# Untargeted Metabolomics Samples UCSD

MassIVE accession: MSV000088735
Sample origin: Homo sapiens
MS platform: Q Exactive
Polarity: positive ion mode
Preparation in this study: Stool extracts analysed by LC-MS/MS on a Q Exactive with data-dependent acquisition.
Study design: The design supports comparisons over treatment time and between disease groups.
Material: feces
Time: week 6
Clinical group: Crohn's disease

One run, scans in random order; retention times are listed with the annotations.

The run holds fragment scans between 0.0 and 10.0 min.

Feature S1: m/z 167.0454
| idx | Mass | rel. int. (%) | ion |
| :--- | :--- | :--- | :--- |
| 1 | 84.960 | 9 |  |
| 2 | 94.029 | 2 |  |
| 3 | 104.013 | 3 |  |
| 4 | 112.039 | 3 |  |
| 5 | 120.081 | 5 |  |
| 6 | 121.040 | 2 |  |
| 7 | 122.024 | 10 | C6H4NO2+ (CH3NO lost) |
| 8 | 140.035 | 89 | C6H6NO3+ (HCN lost) |
| 9 | 141.038 | 5 |  |
| 10 | 167.045 | 100 | precursor |
Call: C7H7N2O3+; most likely C7H6N2O3 as [M+H]+. No structure assigned. Retention 0.83 min.
Ranked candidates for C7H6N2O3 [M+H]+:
  0.12 6-carbamoylpyridine-2-carboxylic acid, NC(=O)c1cccc(C(=O)O)n1
  0.08 2-carbamoylpyridine-4-carboxylic acid, NC(=O)c1cc(C(=O)O)ccn1
  0.80 none of these

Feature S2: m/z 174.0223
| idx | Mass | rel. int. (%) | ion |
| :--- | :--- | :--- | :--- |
| 1 | 55.018 | 10 | C3H3O+ |
| 2 | 60.056 | 3 |  |
| 3 | 70.065 | 4 |  |
| 4 | 111.985 | 2 |  |
| 5 | 115.021 | 3 |  |
| 6 | 116.071 | 3 |  |
| 7 | 129.996 | 3 |  |
| 8 | 132.048 | 10 |  |
| 9 | 138.001 | 2 |  |
| 10 | 148.112 | 10 |  |
| 11 | 156.012 | 100 | C6H6NO2S+ (H2O lost) |
| 12 | 157.015 | 5 |  |
| 13 | 158.097 | 3 |  |
| 14 | 174.022 | 62 | precursor |
Call: C6H8NO3S+; most likely C6H7NO3S as [M+H]+. No structure assigned. Retention 0.83 min.
Ranked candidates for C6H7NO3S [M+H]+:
  0.18 2-(1-hydroxyethyl)-1,3-thiazole-4-carboxylic acid, CC(O)c1nc(C(=O)O)cs1
  0.82 none of these

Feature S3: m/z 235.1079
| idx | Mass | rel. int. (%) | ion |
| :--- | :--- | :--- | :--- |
| 1 | 86.060 | 2 |  |
| 2 | 120.081 | 15 | C8H10N+ |
| 3 | 148.040 | 2 |  |
| 4 | 148.076 | 4 |  |
| 5 | 166.086 | 22 | C9H12NO2+ (C3H3NO lost) |
| 6 | 175.087 | 81 | C10H11N2O+ (C2H4O2 lost) |
| 7 | 176.071 | 100 | C10H10NO2+ (C2H5NO lost) |
| 8 | 177.074 | 10 |  |
| 9 | 190.123 | 7 |  |
| 10 | 193.098 | 40 | C10H13N2O2+ (C2H2O lost) |
| 11 | 194.101 | 4 |  |
| 12 | 217.097 | 22 | C12H13N2O2+ (H2O lost) |
| 13 | 218.101 | 3 |  |
| 14 | 235.108 | 19 | precursor |
Call: The ion is C12H15N2O3+. Class: Indoles and derivatives. Retention 1.05 min.

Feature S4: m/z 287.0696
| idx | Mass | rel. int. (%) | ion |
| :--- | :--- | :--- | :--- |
| 1 | 70.065 | 13 | C4H8N+ |
| 2 | 84.081 | 6 | C5H10N+ |
| 3 | 98.060 | 9 | C5H8NO+ |
| 4 | 116.071 | 8 | C5H10NO2+ |
| 5 | 126.055 | 14 | C6H8NO2+ |
| 6 | 128.107 | 6 |  |
| 7 | 138.038 | 12 | C7H8NS+ |
| 8 | 140.071 | 6 | C7H10NO2+ |
| 9 | 144.102 | 12 |  |
| 10 | 145.134 | 17 |  |
| 11 | 156.048 | 7 | C7H10NOS+ |
| 12 | 171.149 | 6 |  |
| 13 | 184.043 | 100 | C8H10NO2S+ |
| 14 | 185.046 | 7 |  |
| 15 | 241.065 | 11 | C10H13N2O3S+ (CH2O2 lost) |
| 16 | 259.075 | 31 | C10H15N2O4S+ (CO lost) |
| 17 | 269.059 | 7 | C11H13N2O4S+ (H2O lost) |
| 18 | 287.070 | 66 | precursor |
Call: The ion is C11H15N2O5S+. Retention 0.78 min.

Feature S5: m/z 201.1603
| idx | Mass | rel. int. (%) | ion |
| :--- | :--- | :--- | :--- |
| 1 | 71.049 | 5 | C4H7O+ |
| 2 | 72.045 | 3 |  |
| 3 | 72.081 | 18 | C4H10N+ |
| 4 | 86.097 | 24 | C5H12N+ |
| 5 | 113.108 | 5 | C6H13N2+ (C4H8O2 lost) |
| 6 | 114.092 | 96 | C6H12NO+ (C4H9NO lost) |
| 7 | 115.095 | 6 |  |
| 8 | 128.107 | 16 | C7H14NO+ (C3H7NO lost) |
| 9 | 131.118 | 100 | C6H15N2O+ (C4H6O lost) |
| 10 | 131.975 | 5 |  |
| 11 | 132.122 | 6 |  |
| 12 | 142.123 | 32 | C8H16NO+ (C2H5NO lost) |
| 13 | 143.126 | 3 |  |
| 14 | 145.134 | 31 | C7H17N2O+ (C3H4O lost) |
| 15 | 146.137 | 3 |  |
| 16 | 159.149 | 16 | C8H19N2O+ (C2H2O lost) |
| 17 | 159.969 | 4 |  |
| 18 | 201.160 | 29 | precursor |
Call: C10H21N2O2+; most likely C10H20N2O2 as [M+H]+. No structure assigned. Retention 1.49 min.

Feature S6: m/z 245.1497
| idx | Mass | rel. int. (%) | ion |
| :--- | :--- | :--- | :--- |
| 1 | 72.081 | 15 | C4H10N+ |
| 2 | 84.081 | 4 |  |
| 3 | 86.060 | 7 | C4H8NO+ |
| 4 | 86.097 | 12 | C5H12N+ |
| 5 | 126.092 | 6 | C7H12NO+ |
| 6 | 128.107 | 100 | C7H14NO+ |
| 7 | 129.110 | 8 |  |
| 8 | 134.081 | 6 | C5H12NO3+ |
| 9 | 145.134 | 6 | C7H17N2O+ |
| 10 | 154.086 | 9 | C8H12NO2+ (C3H9NO2 lost) |
| 11 | 171.113 | 18 | C8H15N2O2+ (C3H6O2 lost) |
| 12 | 172.097 | 7 | C8H14NO3+ (C3H7NO lost) |
| 13 | 176.967 | 11 |  |
| 14 | 189.124 | 4 | C8H17N2O3+ (C3H4O lost) |
| 15 | 203.023 | 4 |  |
| 16 | 227.139 | 39 | C11H19N2O3+ (H2O lost) |
| 17 | 228.143 | 5 |  |
| 18 | 245.150 | 6 | precursor |
Call: C11H21N2O4+; most likely C11H20N2O4 as [M+H]+. No structure assigned. Class: Carboxylic acids and derivatives. Retention 0.90 min.
Ranked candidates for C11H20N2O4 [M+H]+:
  0.15 CCC(=O)NCCCCNC(=O)CCC(=O)O (in silico)
  0.04 CC(=O)NCCCCCNC(=O)CCC(=O)O (in silico)
  0.81 none of these

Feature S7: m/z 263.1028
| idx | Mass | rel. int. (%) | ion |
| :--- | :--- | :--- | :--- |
| 1 | 70.066 | 4 |  |
| 2 | 84.081 | 3 |  |
| 3 | 86.096 | 7 |  |
| 4 | 118.065 | 6 | C8H8N+ |
| 5 | 120.081 | 4 |  |
| 6 | 122.071 | 3 |  |
| 7 | 132.081 | 11 | C9H10N+ |
| 8 | 144.081 | 15 | C10H10N+ |
| 9 | 146.060 | 57 | C9H8NO+ |
| 10 | 147.064 | 6 |  |
| 11 | 170.061 | 3 |  |
| 12 | 188.071 | 100 | C11H10NO2+ (C2H5NO2 lost) |
| 13 | 189.074 | 15 |  |
| 14 | 217.097 | 8 | C12H13N2O2+ (CH2O2 lost) |
| 15 | 231.075 | 5 |  |
| 16 | 246.099 | 6 |  |
| 17 | 247.108 | 3 |  |
| 18 | 263.102 | 4 | precursor |
Call: C13H15N2O4+; most likely C13H14N2O4 as [M+H]+. No structure assigned. Class: Indoles and derivatives. Retention 1.24 min.
Ranked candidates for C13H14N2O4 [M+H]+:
  0.30 Konbamidin, O=C(O)CNC(Cc1c[nH]c2ccccc12)C(=O)O
  0.70 none of these

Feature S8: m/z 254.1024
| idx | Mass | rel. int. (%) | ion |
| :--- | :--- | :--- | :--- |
| 1 | 74.024 | 49 | C2H4NO2+ |
| 2 | 84.081 | 31 | C5H10N+ |
| 3 | 87.044 | 25 | C4H7O2+ |
| 4 | 91.054 | 15 | C7H7+ |
| 5 | 106.050 | 13 | C3H8NO3+ |
| 6 | 129.070 | 35 | C10H9+ |
| 7 | 135.081 | 49 | C9H11O+ |
| 8 | 146.097 | 48 | C10H12N+ |
| 9 | 162.091 | 26 | C10H12NO+ (C2H4O4 lost) |
| 10 | 172.076 | 75 | C11H10NO+ (CH6O4 lost) |
| 11 | 173.060 | 13 | C11H9O2+ (CH7NO3 lost) |
| 12 | 173.080 | 16 |  |
| 13 | 190.087 | 100 | C11H12NO2+ (CH2O2 + H2O lost) |
| 14 | 192.103 | 15 | C11H14NO2+ (CH2O3 lost) |
| 15 | 208.097 | 47 | C11H14NO3+ (CH2O2 lost) |
| 16 | 218.081 | 49 | C12H12NO3+ (2 H2O lost) |
| 17 | 236.104 | 31 |  |
| 18 | 254.103 | 66 | precursor |
Call: C12H16NO5+; most likely C12H15NO5 as [M+H]+. No structure assigned. Retention 1.20 min.
Ranked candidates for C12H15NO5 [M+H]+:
  0.19 4-amino-2-benzyl-2-hydroxypentanedioic acid, NC(CC(O)(Cc1ccccc1)C(=O)O)C(=O)O
  0.81 none of these

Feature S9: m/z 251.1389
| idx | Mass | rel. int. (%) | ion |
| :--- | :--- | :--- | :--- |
| 1 | 60.045 | 27 | C2H6NO+ |
| 2 | 72.081 | 37 | C4H10N+ |
| 3 | 84.081 | 11 | C5H10N+ |
| 4 | 89.107 | 31 | C4H13N2+ |
| 5 | 120.081 | 37 | C8H10N+ |
| 6 | 134.097 | 7 | C9H12N+ |
| 7 | 140.068 | 19 |  |
| 8 | 148.112 | 19 | C10H14N+ |
| 9 | 154.084 | 19 |  |
| 10 | 162.092 | 5 | C10H12NO+ (C3H7NO2 lost) |
| 11 | 163.039 | 100 | C9H7O3+ (C4H12N2 lost) |
| 12 | 164.043 | 10 |  |
| 13 | 166.086 | 62 | C9H12NO2+ (C4H7NO lost) |
| 14 | 207.113 | 15 | C11H15N2O2+ (C2H4O lost) |
| 15 | 223.003 | 12 |  |
| 16 | 234.113 | 26 | C13H16NO3+ (NH3 lost) |
| 17 | 241.013 | 5 |  |
| 18 | 251.139 | 41 | precursor |
Call: The ion is C13H19N2O3+. Class: Cinnamic acids and derivatives. Retention 0.86 min.

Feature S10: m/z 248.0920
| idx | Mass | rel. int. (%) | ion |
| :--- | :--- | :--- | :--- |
| 1 | 95.049 | 3 |  |
| 2 | 102.055 | 3 |  |
| 3 | 119.049 | 8 | C8H7O+ |
| 4 | 120.081 | 7 | C8H10N+ |
| 5 | 123.044 | 18 | C7H7O2+ |
| 6 | 139.039 | 10 | C7H7O3+ |
| 7 | 147.044 | 13 | C9H7O2+ |
| 8 | 165.055 | 17 | C9H9O3+ (C4H5NO lost) |
| 9 | 174.900 | 3 |  |
| 10 | 200.071 | 4 |  |
| 11 | 202.087 | 100 | C12H12NO2+ (CH2O2 lost) |
| 12 | 203.090 | 12 |  |
| 13 | 206.917 | 3 |  |
| 14 | 224.927 | 11 |  |
| 15 | 226.923 | 5 |  |
| 16 | 232.061 | 12 | C12H10NO4+ (CH4 lost) |
| 17 | 232.096 | 3 |  |
| 18 | 248.092 | 3 | precursor |
Call: C13H14NO4+; most likely C13H13NO4 as [M+H]+. No structure assigned. Retention 1.52 min.
Ranked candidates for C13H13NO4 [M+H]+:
  0.40 2-(but-2-ynoylamino)-3-(4-hydroxyphenyl)propanoic acid, CC#CC(=O)NC(Cc1ccc(O)cc1)C(=O)O
  0.60 none of these

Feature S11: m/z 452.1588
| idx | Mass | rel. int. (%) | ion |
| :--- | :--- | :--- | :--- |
| 1 | 100.022 | 13 | C4H6NS+ |
| 2 | 111.044 | 53 | C6H7O2+ |
| 3 | 120.081 | 100 | C8H10N+ |
| 4 | 139.051 | 12 | C6H7N2O2+ |
| 5 | 146.028 | 40 | C5H8NO2S+ |
| 6 | 156.077 | 19 | C6H10N3O2+ |
| 7 | 167.045 | 17 | C7H7N2O3+ |
| 8 | 184.072 | 12 | C7H10N3O3+ |
| 9 | 191.049 | 25 |  |
| 10 | 216.044 | 11 |  |
| 11 | 242.059 | 12 |  |
| 12 | 268.108 | 31 |  |
| 13 | 285.135 | 12 |  |
| 14 | 288.065 | 13 |  |
| 15 | 305.092 | 26 |  |
| 16 | 314.114 | 17 |  |
| 17 | 331.140 | 41 | C16H19N4O4+ |
| 18 | 452.159 | 14 | precursor |
Call: The ion is C19H26N5O6S+. Retention 1.40 min.

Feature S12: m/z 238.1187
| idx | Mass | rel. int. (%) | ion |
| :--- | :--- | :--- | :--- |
| 1 | 70.064 | 3 |  |
| 2 | 70.066 | 20 | C4H8N+ |
| 3 | 84.081 | 4 |  |
| 4 | 89.060 | 4 |  |
| 5 | 98.061 | 8 | C5H8NO+ |
| 6 | 113.071 | 2 |  |
| 7 | 125.071 | 10 | C6H9N2O+ |
| 8 | 136.076 | 3 |  |
| 9 | 146.060 | 3 |  |
| 10 | 146.097 | 3 |  |
| 11 | 167.118 | 17 | C9H15N2O+ (C2HNO2 lost) |
| 12 | 174.055 | 5 | C10H8NO2+ (CH8N2O lost) |
| 13 | 192.066 | 2 |  |
| 14 | 192.102 | 6 |  |
| 15 | 195.113 | 100 | C10H15N2O2+ (HNCO lost) |
| 16 | 196.117 | 10 |  |
| 17 | 202.050 | 3 |  |
| 18 | 238.118 | 15 | precursor |
Call: The ion is C11H16N3O3+. Retention 0.56 min.

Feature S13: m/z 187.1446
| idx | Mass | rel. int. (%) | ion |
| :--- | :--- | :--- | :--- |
| 1 | 57.034 | 3 |  |
| 2 | 72.045 | 3 |  |
| 3 | 72.081 | 29 | C4H10N+ |
| 4 | 86.097 | 5 | C5H12N+ |
| 5 | 113.107 | 7 | C6H13N2+ (C3H6O2 lost) |
| 6 | 114.092 | 100 | C6H12NO+ (C3H7NO lost) |
| 7 | 115.095 | 7 |  |
| 8 | 127.123 | 3 |  |
| 9 | 128.107 | 49 | C7H14NO+ (C2H5NO lost) |
| 10 | 129.103 | 2 |  |
| 11 | 129.110 | 3 |  |
| 12 | 131.118 | 81 | C6H15N2O+ (C3H4O lost) |
| 13 | 132.102 | 2 |  |
| 14 | 132.122 | 5 |  |
| 15 | 145.134 | 25 | C7H17N2O+ (C2H2O lost) |
| 16 | 146.137 | 2 |  |
| 17 | 187.144 | 20 | precursor |
Call: The ion is C9H19N2O2+. Class: Carboxylic acids and derivatives. Retention 0.73 min.

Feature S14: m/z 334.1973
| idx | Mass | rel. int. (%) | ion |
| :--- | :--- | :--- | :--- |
| 1 | 70.065 | 34 | C4H8N+ |
| 2 | 74.060 | 39 | C3H8NO+ |
| 3 | 84.045 | 20 | C4H6NO+ |
| 4 | 84.081 | 21 | C5H10N+ |
| 5 | 86.097 | 100 | C5H12N+ |
| 6 | 112.076 | 23 | C6H10NO+ |
| 7 | 130.087 | 78 | C6H12NO2+ |
| 8 | 132.102 | 24 | C6H14NO2+ |
| 9 | 157.097 | 39 | C7H13N2O2+ |
| 10 | 159.092 | 36 | C10H11N2+ |
| 11 | 175.087 | 49 | C10H11N2O+ |
| 12 | 175.108 | 81 | C7H15N2O3+ |
| 13 | 187.144 | 98 | C9H19N2O2+ |
| 14 | 203.103 | 84 | C8H15N2O4+ |
| 15 | 215.139 | 31 | C10H19N2O3+ |
| 16 | 221.092 | 83 | C11H13N2O3+ |
| 17 | 233.150 | 27 | C10H21N2O4+ |
| 18 | 272.160 | 27 | C12H22N3O4+ (C2H6O2 lost) |
Call: C14H28N3O6+; most likely C14H27N3O6 as [M+H]+. No structure assigned. Retention 1.13 min.

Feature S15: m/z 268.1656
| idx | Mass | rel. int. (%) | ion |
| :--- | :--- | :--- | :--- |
| 1 | 70.065 | 6 | C4H8N+ |
| 2 | 84.081 | 7 | C5H10N+ |
| 3 | 86.097 | 4 | C5H12N+ |
| 4 | 120.081 | 6 | C8H10N+ |
| 5 | 125.071 | 9 | C6H9N2O+ |
| 6 | 126.092 | 5 | C7H12NO+ |
| 7 | 131.072 | 3 |  |
| 8 | 181.134 | 4 | C10H17N2O+ (C3H5NO2 lost) |
| 9 | 187.197 | 4 |  |
| 10 | 209.129 | 100 | C11H17N2O2+ (C2H5NO lost) |
| 11 | 210.132 | 9 |  |
| 12 | 219.121 | 3 |  |
| 13 | 223.113 | 3 |  |
| 14 | 226.155 | 33 | C11H20N3O2+ (C2H2O lost) |
| 15 | 227.159 | 7 |  |
| 16 | 255.061 | 6 |  |
| 17 | 268.165 | 65 | precursor |
Call: C13H22N3O3+; most likely C13H21N3O3 as [M+H]+. No structure assigned. Class: Carboxylic acids and derivatives. Retention 1.30 min.
Ranked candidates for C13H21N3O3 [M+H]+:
  0.21 CC(=O)NCCCCC1NC(=O)C2CCCN2C1=O (in silico)
  0.79 none of these

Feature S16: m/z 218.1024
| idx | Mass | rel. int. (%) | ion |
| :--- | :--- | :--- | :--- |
| 1 | 71.049 | 10 | C4H7O+ |
| 2 | 72.081 | 11 | C4H10N+ |
| 3 | 74.060 | 5 | C3H8NO+ |
| 4 | 84.045 | 39 | C4H6NO+ |
| 5 | 86.097 | 11 | C5H12N+ |
| 6 | 90.055 | 10 | C3H8NO2+ |
| 7 | 102.055 | 22 | C4H8NO2+ |
| 8 | 109.029 | 14 | C6H5O2+ |
| 9 | 114.038 | 7 |  |
| 10 | 125.024 | 7 | C6H5O3+ (C3H11NO2 lost) |
| 11 | 130.050 | 100 | C5H8NO3+ (C4H8O2 lost) |
| 12 | 131.054 | 5 |  |
| 13 | 132.102 | 6 | C6H14NO2+ (C3H2O3 lost) |
| 14 | 148.061 | 60 | C5H10NO4+ (C4H6O lost) |
| 15 | 173.129 | 6 |  |
| 16 | 175.087 | 12 |  |
| 17 | 200.038 | 26 |  |
| 18 | 200.093 | 7 | C9H14NO4+ (H2O lost) |
Call: C9H16NO5+; most likely C9H15NO5 as [M+H]+. No structure assigned. Class: Carboxylic acids and derivatives. Retention 0.80 min.
Ranked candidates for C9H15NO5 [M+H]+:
  0.40 2-(butanoylamino)pentanedioic acid, CCCC(=O)NC(CCC(=O)O)C(=O)O
  0.60 none of these

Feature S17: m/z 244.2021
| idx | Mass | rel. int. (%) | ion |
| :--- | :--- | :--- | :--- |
| 1 | 72.081 | 65 | C4H10N+ |
| 2 | 84.081 | 8 | C5H10N+ |
| 3 | 86.097 | 19 | C5H12N+ |
| 4 | 89.107 | 30 | C4H13N2+ |
| 5 | 114.091 | 6 | C6H12NO+ |
| 6 | 126.092 | 11 | C7H12NO+ |
| 7 | 128.107 | 100 | C7H14NO+ |
| 8 | 129.111 | 5 |  |
| 9 | 131.118 | 17 | C6H15N2O+ |
| 10 | 154.087 | 6 |  |
| 11 | 158.956 | 11 |  |
| 12 | 171.113 | 14 | C8H15N2O2+ (C4H11N lost) |
| 13 | 172.097 | 6 |  |
| 14 | 176.967 | 24 |  |
| 15 | 181.098 | 4 |  |
| 16 | 189.124 | 5 |  |
| 17 | 227.139 | 27 |  |
| 18 | 244.202 | 31 | precursor |
Call: C12H26N3O2+; most likely C12H25N3O2 as [M+H]+. No structure assigned. Class: Carboxylic acids and derivatives. Retention 0.86 min.
Ranked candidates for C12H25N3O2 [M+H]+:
  0.09 CC(=O)NC(CC(C)C)C(=O)NCCCCN (in silico)
  0.05 CCC(C)C(NC(C)=O)C(=O)NCCCCN (in silico)
  0.86 none of these

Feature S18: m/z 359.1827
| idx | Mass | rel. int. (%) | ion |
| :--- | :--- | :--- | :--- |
| 1 | 70.065 | 11 | C4H8N+ |
| 2 | 72.081 | 3 | C4H10N+ |
| 3 | 86.097 | 8 | C5H12N+ |
| 4 | 132.102 | 5 | C6H14NO2+ |
| 5 | 155.082 | 6 | C7H11N2O2+ |
| 6 | 157.076 | 7 | C10H9N2+ |
| 7 | 167.082 | 10 | C8H11N2O2+ |
| 8 | 168.089 | 4 | C8H12N2O2+• |
| 9 | 281.140 | 5 | C16H17N4O+ (CH6N2O2 lost) |
| 10 | 282.124 | 29 | C16H16N3O2+ (CH7N3O lost) |
| 11 | 283.127 | 5 |  |
| 12 | 299.150 | 5 | C16H19N4O2+ (CH4N2O lost) |
| 13 | 300.134 | 24 | C16H18N3O3+ (CH5N3 lost) |
| 14 | 301.138 | 5 |  |
| 15 | 324.146 | 7 | C17H18N5O2+ (H2O + NH3 lost) |
| 16 | 341.172 | 4 | C17H21N6O2+ (H2O lost) |
| 17 | 342.156 | 4 | C17H20N5O3+ (NH3 lost) |
| 18 | 359.183 | 100 | precursor |
Call: C17H23N6O3+; most likely C17H22N6O3 as [M+H]+. No structure assigned. Retention 1.15 min.
Ranked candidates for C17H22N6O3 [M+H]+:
  0.49 NC(N)=NCCCC1NC(=O)C2CC3(O)c4ccccc4NC3N2C1=O
  0.51 none of these

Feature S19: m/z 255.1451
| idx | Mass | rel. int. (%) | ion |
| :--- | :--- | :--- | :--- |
| 1 | 70.065 | 15 | C4H8N+ |
| 2 | 84.081 | 3 |  |
| 3 | 98.060 | 2 |  |
| 4 | 100.076 | 2 |  |
| 5 | 125.071 | 4 |  |
| 6 | 142.048 | 9 |  |
| 7 | 158.081 | 2 |  |
| 8 | 167.118 | 7 | C9H15N2O+ (C2H4N2O2 lost) |
| 9 | 195.113 | 100 | C10H15N2O2+ (CH4N2O lost) |
| 10 | 196.117 | 11 |  |
| 11 | 210.113 | 4 |  |
| 12 | 211.106 | 4 |  |
| 13 | 237.123 | 4 |  |
| 14 | 238.119 | 98 | C11H16N3O3+ (NH3 lost) |
| 15 | 239.122 | 12 |  |
Call: The ion is C11H19N4O3+. Retention 0.55 min.

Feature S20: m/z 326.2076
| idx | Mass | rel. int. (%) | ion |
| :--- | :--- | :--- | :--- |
| 1 | 70.065 | 100 | C4H8N+ |
| 2 | 71.069 | 5 |  |
| 3 | 84.081 | 4 |  |
| 4 | 111.044 | 4 |  |
| 5 | 120.081 | 31 | C8H10N+ |
| 6 | 121.084 | 3 |  |
| 7 | 139.123 | 9 | C8H15N2+ |
| 8 | 170.081 | 12 | C8H12NO3+ |
| 9 | 227.139 | 3 |  |
| 10 | 308.197 | 23 | C16H26N3O3+ (H2O lost) |
| 11 | 309.200 | 5 |  |
Call: C16H28N3O4+; most likely C16H27N3O4 as [M+H]+. No structure assigned. Retention 0.98 min.
Ranked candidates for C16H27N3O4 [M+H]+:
  0.18 Ile-Pro-Pro, CCC(C)C(N)C(=O)N1CCCC1C(=O)N1CCCC1C(=O)O
  0.11 Leu-Pro-Pro, CC(C)CC(N)C(=O)N1CCCC1C(=O)N1CCCC1C(=O)O
  0.03 Pro-Ile-Pro, CCC(C)C(NC(=O)C1CCCN1)C(=O)N1CCCC1C(=O)O
  0.68 none of these

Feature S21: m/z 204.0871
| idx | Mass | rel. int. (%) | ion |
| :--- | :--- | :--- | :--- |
| 1 | 70.065 | 2 |  |
| 2 | 72.081 | 16 | C4H10N+ |
| 3 | 84.045 | 3 |  |
| 4 | 86.097 | 6 | C5H12N+ |
| 5 | 98.060 | 6 | C5H8NO+ |
| 6 | 109.065 | 3 |  |
| 7 | 116.071 | 2 |  |
| 8 | 120.081 | 4 |  |
| 9 | 126.055 | 4 |  |
| 10 | 128.951 | 3 |  |
| 11 | 140.071 | 32 | C7H10NO2+ (CH2O2 + H2O lost) |
| 12 | 141.074 | 3 |  |
| 13 | 158.081 | 100 | C7H12NO3+ (CH2O2 lost) |
| 14 | 159.085 | 8 |  |
| 15 | 162.103 | 5 |  |
| 16 | 163.940 | 3 |  |
| 17 | 172.043 | 5 |  |
| 18 | 186.077 | 4 |  |
Call: C8H14NO5+; most likely C8H13NO5 as [M+H]+. No structure assigned. Class: Carboxylic acids and derivatives. Retention 1.00 min.
Ranked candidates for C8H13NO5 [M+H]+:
  0.45 2-[(2-carboxyacetyl)amino]-3-methylbutanoic acid, CC(C)C(NC(=O)CC(=O)O)C(=O)O
  0.03 N2-Acetyl-aminoadipate, CC(=O)NC(CCCC(=O)O)C(=O)O
  0.52 none of these

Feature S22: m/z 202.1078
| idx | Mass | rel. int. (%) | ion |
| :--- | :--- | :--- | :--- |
| 1 | 69.070 | 10 | C5H9+ |
| 2 | 70.065 | 14 | C4H8N+ |
| 3 | 72.045 | 11 | C3H6NO+ |
| 4 | 72.081 | 11 | C4H10N+ |
| 5 | 86.097 | 100 | C5H12N+ |
| 6 | 88.039 | 14 | C3H6NO2+ |
| 7 | 98.024 | 15 | C4H4NO2+ |
| 8 | 112.076 | 9 | C6H10NO+ (C3H6O3 lost) |
| 9 | 116.034 | 24 | C4H6NO3+ (C5H10O lost) |
| 10 | 124.076 | 17 | C7H10NO+ (C2H6O3 lost) |
| 11 | 132.102 | 80 | C6H14NO2+ (C3H2O2 lost) |
| 12 | 134.045 | 25 | C4H8NO4+ (C5H8 lost) |
| 13 | 142.087 | 16 | C7H12NO2+ (C2H4O2 lost) |
| 14 | 156.138 | 14 |  |
| 15 | 157.134 | 26 |  |
| 16 | 158.081 | 13 | C7H12NO3+ (C2H4O lost) |
| 17 | 184.097 | 26 | C9H14NO3+ (H2O lost) |
| 18 | 202.108 | 66 | precursor |
Call: The ion is C9H16NO4+. Retention 0.60 min.

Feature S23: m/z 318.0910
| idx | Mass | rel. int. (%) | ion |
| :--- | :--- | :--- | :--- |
| 1 | 86.097 | 10 |  |
| 2 | 96.044 | 3 |  |
| 3 | 124.076 | 3 |  |
| 4 | 132.102 | 7 |  |
| 5 | 134.060 | 10 | C8H8NO+ |
| 6 | 135.056 | 10 | C7H7N2O+ |
| 7 | 135.068 | 5 |  |
| 8 | 141.066 | 9 | C6H9N2O2+ |
| 9 | 159.076 | 6 | C6H11N2O3+ |
| 10 | 166.020 | 20 | C7H6N2OS+• |
| 11 | 166.032 | 10 | C8H8NOS+ |
| 12 | 167.028 | 21 | C7H7N2OS+ |
| 13 | 184.043 | 4 |  |
| 14 | 187.072 | 5 |  |
| 15 | 267.100 | 5 |  |
| 16 | 300.080 | 100 | C15H14N3O2S+ (H2O lost) |
| 17 | 301.084 | 18 |  |
| 18 | 318.091 | 20 | precursor |
Call: C15H16N3O3S+; most likely C15H15N3O3S as [M+H]+. No structure assigned. Class: Benzimidazoles. Retention 0.93 min.
Ranked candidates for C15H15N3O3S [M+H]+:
  0.10 Cc1c(CSc2nc3ccc(O)cc3[nH]2)[nH]cc(CO)c1=O (in silico)
  0.90 none of these

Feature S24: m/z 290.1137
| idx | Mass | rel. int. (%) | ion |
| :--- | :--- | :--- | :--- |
| 1 | 84.045 | 14 | C4H6NO+ |
| 2 | 84.081 | 18 | C5H10N+ |
| 3 | 111.055 | 16 | C5H7N2O+ |
| 4 | 129.066 | 14 | C5H9N2O2+ |
| 5 | 130.065 | 33 | C9H8N+ |
| 6 | 134.060 | 33 | C8H8NO+ |
| 7 | 139.003 | 18 |  |
| 8 | 139.050 | 34 | C6H7N2O2+ |
| 9 | 145.061 | 20 | C5H9N2O3+ |
| 10 | 146.060 | 33 | C9H8NO+ |
| 11 | 157.061 | 18 | C6H9N2O3+ |
| 12 | 157.076 | 15 | C10H9N2+ |
| 13 | 242.092 | 27 | C13H12N3O2+ (CH4O2 lost) |
| 14 | 243.149 | 22 |  |
| 15 | 255.087 | 26 |  |
| 16 | 272.103 | 100 | C14H14N3O3+ (H2O lost) |
| 17 | 273.107 | 18 |  |
| 18 | 290.114 | 25 | precursor |
Call: C14H16N3O4+; most likely C14H15N3O4 as [M+H]+. No structure assigned. Class: Indoles and derivatives. Retention 1.18 min.
Ranked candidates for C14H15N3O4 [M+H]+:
  0.38 O=C1NC(CO)C(=O)N2C1CC1(O)c3ccccc3NC21
  0.62 none of these

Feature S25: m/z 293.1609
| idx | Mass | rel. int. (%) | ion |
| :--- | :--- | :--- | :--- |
| 1 | 84.045 | 2 |  |
| 2 | 84.081 | 11 | C5H10N+ |
| 3 | 86.097 | 5 | C5H12N+ |
| 4 | 120.081 | 8 | C8H10N+ |
| 5 | 164.082 | 11 | C8H10N3O+ |
| 6 | 166.086 | 4 | C9H12NO2+ |
| 7 | 202.098 | 2 |  |
| 8 | 217.097 | 2 |  |
| 9 | 230.129 | 14 | C13H16N3O+ (CH5NO2 lost) |
| 10 | 231.133 | 3 |  |
| 11 | 232.145 | 3 |  |
| 12 | 248.139 | 100 | C13H18N3O2+ (CH3NO lost) |
| 13 | 249.143 | 11 |  |
| 14 | 277.118 | 3 |  |
| 15 | 293.161 | 96 | precursor |
Call: Tentative composition C14H21N4O3+. Retention 1.31 min.

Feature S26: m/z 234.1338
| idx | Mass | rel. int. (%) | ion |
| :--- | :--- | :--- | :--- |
| 1 | 55.055 | 3 | C4H7+ |
| 2 | 72.045 | 7 | C3H6NO+ |
| 3 | 74.060 | 3 | C3H8NO+ |
| 4 | 81.070 | 8 | C6H9+ |
| 5 | 83.086 | 3 | C6H11+ |
| 6 | 90.055 | 100 | C3H8NO2+ |
| 7 | 91.058 | 3 |  |
| 8 | 98.024 | 7 | C4H4NO2+ |
| 9 | 99.081 | 9 | C6H11O+ |
| 10 | 109.065 | 14 | C7H9O+ |
| 11 | 116.034 | 12 | C4H6NO3+ |
| 12 | 138.092 | 15 | C8H12NO+ (C2H8O4 lost) |
| 13 | 156.102 | 4 | C8H14NO2+ (C2H6O3 lost) |
| 14 | 198.113 | 34 | C10H16NO3+ (2 H2O lost) |
| 15 | 199.116 | 3 |  |
| 16 | 216.123 | 25 | C10H18NO4+ (H2O lost) |
| 17 | 217.127 | 3 |  |
| 18 | 234.134 | 36 | precursor |
Call: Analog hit: pantothenic acid | CC(C)(CO)C(O)C(=O)NCCC(=O)O | [M+H]+ | delta +14.0157 | +CH2. Ion C10H20NO5+, neutral C10H19NO5. Treat the relationship as a lead only. Retention 1.36 min.

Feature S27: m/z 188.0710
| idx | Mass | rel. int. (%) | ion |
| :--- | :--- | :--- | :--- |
| 1 | 72.081 | 10 |  |
| 2 | 86.097 | 13 |  |
| 3 | 100.076 | 9 |  |
| 4 | 109.065 | 7 |  |
| 5 | 111.081 | 7 |  |
| 6 | 114.091 | 5 |  |
| 7 | 118.065 | 16 | C8H8N+ (C3H2O2 lost) |
| 8 | 120.965 | 5 |  |
| 9 | 121.966 | 16 |  |
| 10 | 125.096 | 8 |  |
| 11 | 132.102 | 5 |  |
| 12 | 142.032 | 11 |  |
| 13 | 144.081 | 13 | C10H10N+ (CO2 lost) |
| 14 | 146.060 | 100 | C9H8NO+ (C2H2O lost) |
| 15 | 147.064 | 10 |  |
| 16 | 170.060 | 9 | C11H8NO+ (H2O lost) |
| 17 | 171.149 | 5 |  |
| 18 | 188.071 | 28 | precursor |
Call: The ion is C11H10NO2+. Possibly formed in the source. Retention 1.26 min.

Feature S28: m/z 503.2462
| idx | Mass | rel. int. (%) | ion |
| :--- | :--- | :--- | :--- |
| 1 | 70.029 | 10 | C3H4NO+ |
| 2 | 70.065 | 10 | C4H8N+ |
| 3 | 72.081 | 24 | C4H10N+ |
| 4 | 84.081 | 7 | C5H10N+ |
| 5 | 86.097 | 9 | C5H12N+ |
| 6 | 87.055 | 100 | C3H7N2O+ |
| 7 | 88.039 | 12 | C3H6NO2+ |
| 8 | 127.050 | 11 | C5H7N2O2+ |
| 9 | 145.061 | 13 | C5H9N2O3+ |
| 10 | 172.072 | 12 | C6H10N3O3+ |
| 11 | 173.056 | 20 | C6H9N2O4+ |
| 12 | 187.108 | 10 | C8H15N2O3+ |
| 13 | 215.139 | 9 | C10H19N2O3+ |
| 14 | 269.088 | 15 | C10H13N4O5+ |
| 15 | 287.099 | 62 | C10H15N4O6+ |
| 16 | 288.102 | 8 |  |
| 17 | 341.146 | 10 | C14H21N4O6+ |
| 18 | 358.172 | 16 | C14H24N5O6+ |
Call: C20H35N6O9+; most likely C20H34N6O9 as [M+H]+. No structure assigned. Retention 1.06 min.
